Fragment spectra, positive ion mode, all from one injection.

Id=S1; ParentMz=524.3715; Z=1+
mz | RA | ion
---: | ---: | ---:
524.372 | 100 | precursor
506.361 | 67 | C26H53NO6P+
184.073 | 50 | C5H15NO4P+
104.107 | 16 | C5H14NO+
341.306 | 11 | C21H41O3+
125.000 | 7 | C2H6O4P+
522.708 | 6 | 
258.110 | 5 | C8H21NO6P+
447.288 | 5 | C23H44O6P+
86.098 | 4 | 
166.063 | 3 | C5H13NO3P+
60.083 | 1 | 
Assignment: LPC 18:0, C26H54NO7P, [M+H]+; lysophosphatidylcholine by its class-specific fragments. Branching and the place of the chain on the backbone are not determined. RT = 142 s

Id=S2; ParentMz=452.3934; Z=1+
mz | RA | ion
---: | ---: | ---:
452.395 | 100 | precursor
239.149 | 97 | C10H23O6+
435.368 | 46 | C24H51O6+
133.086 | 19 | 
89.060 | 13 | 
177.112 | 6 | 
195.124 | 3 | 
151.096 | 2 | 
Assignment: Likely formula C24H50O6 ([M+NH4]+, ion C24H54NO6+). Class: Organooxygen compounds. RT = 150 s.
Chance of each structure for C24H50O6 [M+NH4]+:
  CCCCCCCCCCCCCCOCCOCCOCCOCCOCCO: 0.43
  CCCCCCCCCCCCC(C)OCCOCCOCCOCCOCCO (in silico): 0.05
  something else: 0.52

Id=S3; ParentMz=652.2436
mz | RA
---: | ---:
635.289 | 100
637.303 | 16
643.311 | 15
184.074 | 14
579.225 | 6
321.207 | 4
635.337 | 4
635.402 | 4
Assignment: No confident match or formula. RT = 158 s

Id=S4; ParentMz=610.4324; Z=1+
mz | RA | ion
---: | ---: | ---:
610.432 | 100 | precursor
417.370 | 72 | C28H49O2+
151.074 | 25 | C9H11O2+
557.386 | 19 | 
482.375 | 8 | C32H50O3+•
441.370 | 4 | C30H49O2+
593.403 | 4 | C34H57O8+
575.461 | 2 | 
175.072 | 2 | 
593.428 | 2 | 
593.464 | 2 | 
Assignment: Likely formula C34H56O8 ([M+NH4]+, ion C34H60NO8+). Class: Prenol lipids. RT = 182 s.
Chance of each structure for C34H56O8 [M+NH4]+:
  Cc1c(OC2OC(C(=O)O)C(O)C(O)C2O)cc2c(c1C)OC(C)(CCCC(C)CCCC(C)CCCC(C)C)CC2 (in silico): 0.19
  something else: 0.81

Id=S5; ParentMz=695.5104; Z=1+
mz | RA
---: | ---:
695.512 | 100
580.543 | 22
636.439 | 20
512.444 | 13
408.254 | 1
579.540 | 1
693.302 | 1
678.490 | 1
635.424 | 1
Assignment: [M+Na]+ of SM 32:2;O2, C37H73N2O6P. RT = 272 s

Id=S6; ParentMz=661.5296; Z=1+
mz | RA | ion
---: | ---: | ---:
661.529 | 100 | precursor
184.073 | 51 | C5H15NO4P+
643.519 | 2 | 
125.000 | 1 | 
Assignment: Likely formula C36H73N2O6P ([M+H]+, ion C36H74N2O6P+). Class: Sphingolipids. RT = 282 s

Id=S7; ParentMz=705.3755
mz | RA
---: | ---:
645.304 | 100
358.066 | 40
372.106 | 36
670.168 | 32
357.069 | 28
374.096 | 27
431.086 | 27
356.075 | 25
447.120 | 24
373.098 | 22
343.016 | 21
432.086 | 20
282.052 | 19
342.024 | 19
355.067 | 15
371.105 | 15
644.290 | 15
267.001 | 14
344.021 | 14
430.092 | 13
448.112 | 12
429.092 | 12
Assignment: Unknown. RT = 285 s

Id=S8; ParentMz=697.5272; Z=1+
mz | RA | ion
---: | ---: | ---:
697.525 | 100 | precursor
638.452 | 40 | C34H66NNaO6P+
514.460 | 22 | 
695.302 | 1 | 
Assignment: [M+Na]+ of SM 32:1;O2, C37H75N2O6P. RT = 305 s

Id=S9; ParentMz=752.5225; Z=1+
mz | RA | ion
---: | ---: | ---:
752.523 | 100 | precursor
693.448 | 15 | C37H67NaO8P+
569.455 | 11 | 
547.472 | 3 | C35H63O4+
146.981 | 1 | C2H5NaO4P+
750.123 | 1 | 
Assignment: Likely formula C40H76NO8P ([M+Na]+, ion C40H76NNaO8P+). Class: Glycerophospholipids. RT = 333 s

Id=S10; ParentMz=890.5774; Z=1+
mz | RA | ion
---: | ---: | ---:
613.518 | 100 | C40H69O4+
890.586 | 47 | 
873.553 | 17 | 
828.493 | 11 | 
610.320 | 9 | 
832.568 | 8 | C44H83NO11P+
327.293 | 5 | 
873.581 | 4 | 
808.506 | 4 | 
832.611 | 3 | 
830.450 | 2 | 
831.570 | 2 | 
Assignment: phosphatidylinositol; PI 37:4; C46H81O13P; [M+NH4]+. RT = 339 s

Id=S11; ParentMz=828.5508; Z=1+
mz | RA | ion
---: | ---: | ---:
828.552 | 100 | precursor
645.481 | 14 | 
769.475 | 14 | C43H71NaO8P+
770.555 | 2 | 
623.501 | 1 | 
184.072 | 1 | 
Assignment: Likely formula C46H80NO8P ([M+Na]+, ion C46H80NNaO8P+). Class: Glycerophospholipids. RT = 354 s

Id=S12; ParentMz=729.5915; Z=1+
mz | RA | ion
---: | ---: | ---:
729.590 | 100 | precursor
184.072 | 72 | C5H15NO4P+
711.581 | 14 | C41H80N2O5P+
727.267 | 7 | 
124.999 | 6 | C2H6O4P+
86.097 | 3 | 
184.962 | 2 | 
Assignment: sphingomyelin; SM 36:2;O2; C41H81N2O6P; [M+H]+. RT = 358 s

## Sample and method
Method: reversed-phase LC-MS QTOF positive mode
Run type: pooled QC
Title: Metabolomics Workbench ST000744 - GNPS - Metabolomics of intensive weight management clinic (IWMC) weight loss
